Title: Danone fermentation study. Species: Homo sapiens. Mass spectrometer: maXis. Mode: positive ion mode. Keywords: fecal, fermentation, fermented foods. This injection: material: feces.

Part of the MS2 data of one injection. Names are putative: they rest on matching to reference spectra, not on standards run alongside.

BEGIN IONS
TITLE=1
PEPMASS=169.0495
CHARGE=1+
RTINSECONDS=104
169.0480 100 precursor
167.0165 6
163.0269 6
152.0247 6
151.0993 7
151.0738 12
141.9521 6
141.0547 46 C7H9O3+ (loss of CO)
132.0439 5
126.0316 35 C6H6O3+•
125.0614 6
111.0482 6
109.0271 8
85.9427 5
END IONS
Likely formula C8H8O4 ([M+H]+, ion C8H9O4+).
Candidates for C8H8O4 [M+H]+, with the chance of each: 2-hydroxy-5-methoxy-3-methylcyclohexa-2,5-diene-1,4-dione, COC1=CC(=O)C(O)=C(C)C1=O (9%); 7-methoxy-1,3-benzodioxol-5-ol, COc1cc(O)cc2c1OCO2 (9%); 5-Hydroxyvanillin, COc1cc(C=O)cc(O)c1O (9%); 2,6-Dimethoxyquinone, COC1=CC(=O)C=C(OC)C1=O (8%); not listed (65%)

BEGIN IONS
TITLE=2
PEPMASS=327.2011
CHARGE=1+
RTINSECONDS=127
327.2011 100 precursor
283.1746 7 C12H27O7+ (loss of C2H4O)
239.1484 6 C10H23O6+ (loss of C4H8O2)
221.1376 7 C10H21O5+
177.1118 34 C8H17O4+
134.0892 5
133.0855 78 C6H13O3+
89.0595 64 C4H9O2+
END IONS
Composition C14H31O8+; not identified further.

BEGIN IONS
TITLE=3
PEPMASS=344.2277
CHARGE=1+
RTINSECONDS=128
344.2272 7 precursor
328.2049 17
327.2009 100 C14H31O8+ (loss of NH3)
183.0777 5
177.1119 15 C8H17O4+ (piece *CCOCCOCCOCCO)
133.0857 37 C6H13O3+ (piece *CCOCCOCCO)
89.0596 38 C4H9O2+ (piece *CCOCCO)
END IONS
C14H30O8, seen as [M+NH4]+; assigned to heptaethylene glycol, OCCOCCOCCOCCOCCOCCOCCO.
Candidates for C14H30O8 [M+NH4]+, with the chance of each: heptaethylene glycol, OCCOCCOCCOCCOCCOCCOCCO (97%); not listed (3%)

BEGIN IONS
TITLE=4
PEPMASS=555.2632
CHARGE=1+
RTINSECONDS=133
555.2603 100 precursor
553.2646 3
552.2747 2
540.2466 2
393.2103 8 C20H27F2N4O2+
367.1663 3 C19H20FN6O+
338.1098 2
337.1075 11
301.0741 3
279.0845 3 C18H11F2N+•
267.0328 2 C10H5F2N4O3+
242.1454 3
241.1420 10 C6H18FN6O3+
156.0156 4
END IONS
Ion C27H33F2N8O3+; neutral C27H32F2N8O3, RDBE 15; structure open.

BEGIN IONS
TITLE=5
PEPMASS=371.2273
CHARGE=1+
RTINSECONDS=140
371.2272 100 precursor
327.2009 9 C14H31O8+ (loss of C2H4O)
283.1747 7 C12H27O7+ (loss of C4H8O2)
265.1642 4 C12H25O6+
221.1381 11 C10H21O5+
178.1152 4
177.1117 50 C8H17O4+
134.0891 6
133.0856 88 C6H13O3+
89.0595 72 C4H9O2+
END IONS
Composition C16H35O9+; not identified further.

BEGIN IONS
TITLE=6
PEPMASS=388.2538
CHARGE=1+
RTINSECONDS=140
388.2534 20 precursor
372.2305 16
371.2273 100 C16H35O9+ (loss of NH3)
221.1379 5
205.0913 5
177.1114 17 C8H17O4+ (piece *CCOCCOCCOCCO)
133.0858 34 C6H13O3+ (piece *CCOCCOCCO)
89.0595 34 C4H9O2+ (piece *CCOCCO)
END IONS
C16H34O9, seen as [M+NH4]+; assigned to Octaethylene glycol, OCCOCCOCCOCCOCCOCCOCCOCCO.
Candidates for C16H34O9 [M+NH4]+, with the chance of each: Octaethylene glycol, OCCOCCOCCOCCOCCOCCOCCOCCO (91%); not listed (9%)

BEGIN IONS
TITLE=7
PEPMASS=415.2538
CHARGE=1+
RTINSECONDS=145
415.2538 95 precursor
371.2271 8 C16H35O9+ (loss of C2H4O)
327.2014 7 C14H31O8+ (piece *OCCOCCOCCOCCOCCOCCOCCO)
283.1748 4 C12H27O7+ (piece *OCCOCCOCCOCCOCCOCCO)
265.1640 5 C12H25O6+ (piece *CCOCCOCCOCCOCCOCCO)
221.1384 15 C10H21O5+ (piece *CCOCCOCCOCCOCCO)
178.1153 4
177.1119 55 C8H17O4+ (piece *CCOCCOCCOCCO)
134.0896 6
133.0857 100 C6H13O3+ (piece *CCOCCOCCO)
89.0596 87 C4H9O2+ (piece *CCOCCO)
END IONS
[M+H]+ of Nonaethylene glycol (C18H38O10); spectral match. OCCOCCOCCOCCOCCOCCOCCOCCOCCO

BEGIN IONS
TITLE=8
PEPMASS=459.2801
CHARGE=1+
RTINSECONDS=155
459.2801 100 precursor
415.2537 9 C18H39O10+ (loss of C2H4O)
371.2269 7 C16H35O9+ (piece *OCCOCCOCCOCCOCCOCCOCCOCCO)
327.2008 5 C14H31O8+ (piece *OCCOCCOCCOCCOCCOCCOCCO)
309.1902 6 C14H29O7+ (piece *CCOCCOCCOCCOCCOCCOCCO)
283.1748 4 C12H27O7+ (piece *OCCOCCOCCOCCOCCOCCO)
265.1645 10 C12H25O6+ (piece *CCOCCOCCOCCOCCOCCO)
221.1379 19 C10H21O5+ (piece *CCOCCOCCOCCOCCO)
178.1151 6
177.1117 61 C8H17O4+ (piece *CCOCCOCCOCCO)
134.0891 7
133.0856 92 C6H13O3+ (piece *CCOCCOCCO)
89.0595 79 C4H9O2+ (piece *CCOCCO)
87.0439 5 C4H7O2+
END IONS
[M+H]+, C20H42O11, OCCOCCOCCOCCOCCOCCOCCOCCOCCOCCO, decaethylene glycol [level 2]
